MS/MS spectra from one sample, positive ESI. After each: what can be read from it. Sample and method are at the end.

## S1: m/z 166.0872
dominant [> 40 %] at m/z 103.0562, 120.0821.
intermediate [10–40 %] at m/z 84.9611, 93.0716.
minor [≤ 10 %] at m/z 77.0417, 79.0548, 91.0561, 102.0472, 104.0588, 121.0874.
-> C9H11NO2, seen as [M+H]+. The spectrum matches Phenylalanine, NC(Cc1ccccc1)C(=O)O (MSI level 2). No standard was run, so an isomer is possible. Class: Carboxylic acids and derivatives. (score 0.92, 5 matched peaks). Observed at 0.5 min.
Assigned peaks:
  120.0821 C8H10N+ phenylalanine immonium
  93.0716 C7H9+ from *Cc1ccccc1
  79.0548 C6H7+ from *c1ccccc1

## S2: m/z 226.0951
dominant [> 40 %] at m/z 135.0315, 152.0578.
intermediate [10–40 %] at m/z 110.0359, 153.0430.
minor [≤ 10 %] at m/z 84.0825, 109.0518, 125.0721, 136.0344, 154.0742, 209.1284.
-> Acyclovir, C8H11N5O3, [M+H]+, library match (level 2). SMILES Nc1nc2c(ncn2COCCO)c(=O)[nH]1 No standard was run, so an isomer is possible. Class: Imidazopyrimidines. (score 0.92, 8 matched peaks). Observed at 0.4 min.
Assigned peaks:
  152.0578 C5H6N5O+ protonated guanine
  135.0315 C5H3N4O+
  110.0359 C4H4N3O+
  109.0518 C4H5N4+

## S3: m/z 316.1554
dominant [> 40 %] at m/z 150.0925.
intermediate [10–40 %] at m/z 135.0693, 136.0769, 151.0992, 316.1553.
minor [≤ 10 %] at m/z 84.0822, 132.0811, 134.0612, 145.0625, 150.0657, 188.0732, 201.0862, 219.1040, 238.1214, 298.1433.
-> C18H22NO4+; most likely C18H21NO4 as [M+H]+. No structure assigned. Observed at 3.1 min.
Assigned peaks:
  316.1553 precursor
  219.1040 C13H15O3+
  188.0732 C11H10NO2+
  150.0925 C9H12NO+
  136.0769 C8H10NO+
  135.0693 C8H9NO+•
  134.0612 C8H8NO+
  132.0811 C9H10N+

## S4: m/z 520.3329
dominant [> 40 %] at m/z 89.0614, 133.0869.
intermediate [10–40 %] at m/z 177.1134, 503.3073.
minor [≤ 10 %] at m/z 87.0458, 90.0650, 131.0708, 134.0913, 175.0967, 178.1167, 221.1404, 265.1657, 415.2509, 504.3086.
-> Level 2: undecaethylene glycol | C22H46O12 | [M+NH4]+ | OCCOCCOCCOCCOCCOCCOCCOCCOCCOCCOCCO. Belongs to Organic oxygen compounds / Organooxygen compounds. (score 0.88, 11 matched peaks). Observed at 3.2 min.
Assigned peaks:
  503.3073 C22H47O12+
  221.1404 C10H21O5+ from *CCOCCOCCOCCOCCO
  177.1134 C8H17O4+ from *CCOCCOCCOCCO
  133.0869 C6H13O3+ from *CCOCCOCCO
  131.0708 C6H11O3+
  89.0614 C4H9O2+ from *CCOCCO

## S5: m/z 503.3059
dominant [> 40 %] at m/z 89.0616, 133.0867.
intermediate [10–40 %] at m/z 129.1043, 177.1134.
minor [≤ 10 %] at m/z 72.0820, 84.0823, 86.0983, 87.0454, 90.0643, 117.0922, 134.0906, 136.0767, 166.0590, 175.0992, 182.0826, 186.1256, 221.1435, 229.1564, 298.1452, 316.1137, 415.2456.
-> Neutral formula C22H46O12 ([M+H]+); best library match undecaethylene glycol, SMILES OCCOCCOCCOCCOCCOCCOCCOCCOCCOCCOCCO. Class: Organooxygen compounds. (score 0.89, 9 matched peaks). Observed at 3.2 min.
Assigned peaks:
  177.1134 C8H17O4+ from *CCOCCOCCOCCO
  133.0867 C6H13O3+ from *CCOCCOCCO
  117.0922 C6H13O2+
  87.0454 C4H7O2+

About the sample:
Species: Homo sapiens
Instrument: maXis
Preparation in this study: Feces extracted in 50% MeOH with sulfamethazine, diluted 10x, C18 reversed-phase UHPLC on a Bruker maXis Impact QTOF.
This injection: treatment: with buffer; extract: 50% methanol; material: feces; method: C18 RP-UHPLC, Bruker maXis Impact; clinical group: HIV infection with opioid and methamphetamine addiction
Study: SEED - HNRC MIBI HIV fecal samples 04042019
